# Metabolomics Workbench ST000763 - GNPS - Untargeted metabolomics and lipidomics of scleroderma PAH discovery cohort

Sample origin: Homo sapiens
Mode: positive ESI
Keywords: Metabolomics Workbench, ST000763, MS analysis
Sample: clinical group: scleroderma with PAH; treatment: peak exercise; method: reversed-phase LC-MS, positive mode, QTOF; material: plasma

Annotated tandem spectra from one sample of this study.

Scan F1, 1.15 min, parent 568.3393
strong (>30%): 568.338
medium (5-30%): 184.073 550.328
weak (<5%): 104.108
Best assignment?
Fragments are those of a lysophosphatidylcholine. Mass fits LPC 22:6, C30H50NO7P, as [M+H]+. Double-bond position and branching are not determined.
Annotated peaks: 104.108 C5H14NO+; 184.073 C5H15NO4P+; 550.328 C30H49NO6P+ (H2O lost); 568.338 C30H51NO7P+ (precursor)

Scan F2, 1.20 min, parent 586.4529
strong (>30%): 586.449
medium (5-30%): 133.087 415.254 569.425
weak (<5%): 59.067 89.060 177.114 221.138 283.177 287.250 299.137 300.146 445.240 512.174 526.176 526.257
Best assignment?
Ion formula C29H64NO10+; adduct and structure open. Likely class: Organooxygen compounds. Confidence 0.99.
Annotated peaks: 89.060 C4H9O2+; 133.087 C6H13O3+; 177.114 C11H15NO+•; 221.138 C10H21O5+; 415.254 C18H39O10+ (C11H25N lost); 569.425 C29H61O10+ (NH3 lost); 586.449 C29H64NO10+ (precursor)

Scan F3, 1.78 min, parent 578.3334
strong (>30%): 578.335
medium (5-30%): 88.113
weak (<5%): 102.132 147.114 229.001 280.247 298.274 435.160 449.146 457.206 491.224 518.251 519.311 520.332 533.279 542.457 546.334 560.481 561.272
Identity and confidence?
Not annotated.

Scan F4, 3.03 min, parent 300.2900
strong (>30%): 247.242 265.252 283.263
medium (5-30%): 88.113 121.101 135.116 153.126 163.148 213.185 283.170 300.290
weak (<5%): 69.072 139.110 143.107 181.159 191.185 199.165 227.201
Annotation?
Ion formula C18H38NO2+; adduct and structure open. Confidence 1.00.
Annotated peaks: 121.101 C9H13+ (C9H25NO2 lost); 135.116 C10H15+ (C8H23NO2 lost); 143.107 C8H15O2+ (C10H23N lost); 153.126 C10H17O+ (C8H21NO lost); 163.148 C12H19+ (C6H19NO2 lost); 213.185 C13H25O2+ (C5H13N lost); 227.201 C14H27O2+ (C4H11N lost); 247.242 C18H31+ (2 H2O + NH3 lost); 265.252 C18H33O+ (H2O + NH3 lost); 283.263 C18H35O2+ (NH3 lost); 300.290 C18H38NO2+ (precursor)

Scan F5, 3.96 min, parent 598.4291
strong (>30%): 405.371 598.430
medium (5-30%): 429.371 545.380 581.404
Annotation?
Likely formula C33H56O8 ([M+NH4]+, ion C33H60NO8+). Confidence 0.95.
Candidates for C33H56O8 [M+NH4]+, with the chance of each: CCCCCCCCCCCCCCCCCCCCCc1cc(O)cc(OC2OC(C(=O)O)C(O)C(O)C2O)c1 (in silico), p=21%; other, p=79%
Annotated peaks: 405.371 C27H49O2+ (C6H11NO6 lost); 429.371 C29H49O2+ (C4H11NO6 lost); 545.380 C33H53O6+ (2 H2O + NH3 lost); 581.404 C33H57O8+ (NH3 lost); 598.430 C33H60NO8+ (precursor)

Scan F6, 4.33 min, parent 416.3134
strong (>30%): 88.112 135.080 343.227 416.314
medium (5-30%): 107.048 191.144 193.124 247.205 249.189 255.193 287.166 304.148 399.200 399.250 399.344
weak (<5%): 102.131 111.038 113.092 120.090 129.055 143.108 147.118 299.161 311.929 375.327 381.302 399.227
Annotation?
Ion formula C26H42NO3+; adduct and structure open. Likely class: Benzene and substituted derivatives. Confidence 0.93.
Annotated peaks: 107.048 C7H7O+; 129.055 C6H9O3+; 135.080 C9H11O+; 147.118 C11H15+; 191.144 C13H19O+; 247.205 C17H27O+ (C9H15NO2 lost); 343.227 C22H31O3+ (C4H11N lost); 416.314 C26H42NO3+ (precursor)

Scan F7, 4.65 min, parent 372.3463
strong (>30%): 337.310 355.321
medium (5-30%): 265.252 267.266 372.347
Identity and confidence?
Likely formula C22H42O3 ([M+NH4]+, ion C22H46NO3+). Confidence 0.94.
Annotated peaks: 337.310 C22H41O2+ (H2O + NH3 lost); 355.321 C22H43O3+ (NH3 lost); 372.347 C22H46NO3+ (precursor)

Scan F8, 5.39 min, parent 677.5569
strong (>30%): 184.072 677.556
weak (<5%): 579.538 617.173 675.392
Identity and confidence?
[M+H]+ of SM 32:0;O2, C37H77N2O6P (rule-based lipid annotation).
Annotated peaks: 184.072 C5H15NO4P+; 677.556 C37H78N2O6P+ (precursor)

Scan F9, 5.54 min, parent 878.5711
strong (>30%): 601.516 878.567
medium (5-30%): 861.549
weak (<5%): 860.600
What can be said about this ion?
phosphatidylinositol; PI 36:3; C45H81O13P; [M+NH4]+.
Annotated peaks: 601.516 C39H69O4+; 861.549 C45H82O13P+ (NH3 lost); 878.567 C45H85NO13P+ (precursor)

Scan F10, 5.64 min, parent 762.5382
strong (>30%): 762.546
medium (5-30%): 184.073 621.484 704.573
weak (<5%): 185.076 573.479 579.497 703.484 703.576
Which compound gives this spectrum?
Lipid: PC O-36:7 (C44H76NO7P, [M+H]+).
Annotated peaks: 184.073 C5H15NO4P+; 762.546 C44H77NO7P+ (precursor)

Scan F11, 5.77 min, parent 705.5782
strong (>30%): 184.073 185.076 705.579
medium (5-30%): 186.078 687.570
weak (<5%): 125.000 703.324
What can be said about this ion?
No confident match or formula.

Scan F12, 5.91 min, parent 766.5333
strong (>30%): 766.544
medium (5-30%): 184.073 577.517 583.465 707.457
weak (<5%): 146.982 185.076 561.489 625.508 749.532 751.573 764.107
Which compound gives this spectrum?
Ion formula C41H78NNaO8P+; adduct and structure open. Likely class: Glycerophospholipids. Confidence 0.97.
Annotated peaks: 146.982 C2H5NaO4P+; 561.489 C36H65O4+; 707.457 C38H69NaO8P+ (C3H9N lost); 766.544 C41H78NNaO8P+ (precursor)

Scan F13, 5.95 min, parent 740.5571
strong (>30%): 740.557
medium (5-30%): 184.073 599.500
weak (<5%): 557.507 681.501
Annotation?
Lipid: PC O-34:4 (C42H78NO7P, [M+H]+). Sum composition; the individual chains are not resolved.
Annotated peaks: 184.073 C5H15NO4P+; 599.500 C39H67O4+ (C3H12NO3P lost); 740.557 C42H79NO7P+ (precursor)

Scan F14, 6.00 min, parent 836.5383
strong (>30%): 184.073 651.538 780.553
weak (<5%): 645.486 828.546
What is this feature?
PS 40:6, C46H78NO10P, [M+H]+; phosphatidylserine by its class-specific fragments.
Annotated peaks: 780.553 C44H79NO8P+ (C2O2 lost)

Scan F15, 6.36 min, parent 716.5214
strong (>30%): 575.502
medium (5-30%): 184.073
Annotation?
Ion formula C39H75NO8P+; adduct and structure open. Likely class: Glycerophospholipids. Confidence 1.00.
Annotated peaks: 184.073 C5H15NO4P+; 575.502 C37H67O4+ (C2H8NO4P lost)

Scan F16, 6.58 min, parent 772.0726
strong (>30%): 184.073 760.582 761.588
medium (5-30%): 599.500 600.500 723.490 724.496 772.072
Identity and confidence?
Unassigned.

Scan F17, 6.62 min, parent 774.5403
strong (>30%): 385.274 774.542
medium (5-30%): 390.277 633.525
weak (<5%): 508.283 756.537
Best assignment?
Likely formula C45H76NO7P ([M+H]+, ion C45H77NO7P+). Likely class: Glycerophospholipids. Confidence 1.00.
Annotated peaks: 385.274 C25H37O3+; 508.283 C27H43NO6P+; 633.525 C43H69O3+ (C2H8NO4P lost); 756.537 C45H75NO6P+ (H2O lost); 774.542 C45H77NO7P+ (precursor)

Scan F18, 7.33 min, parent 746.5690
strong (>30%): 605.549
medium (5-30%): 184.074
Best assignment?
Ion formula C41H81NO8P+; adduct and structure open. Likely class: Glycerophospholipids. Confidence 1.00.
Annotated peaks: 184.074 C5H15NO4P+; 605.549 C39H73O4+ (C2H8NO4P lost)
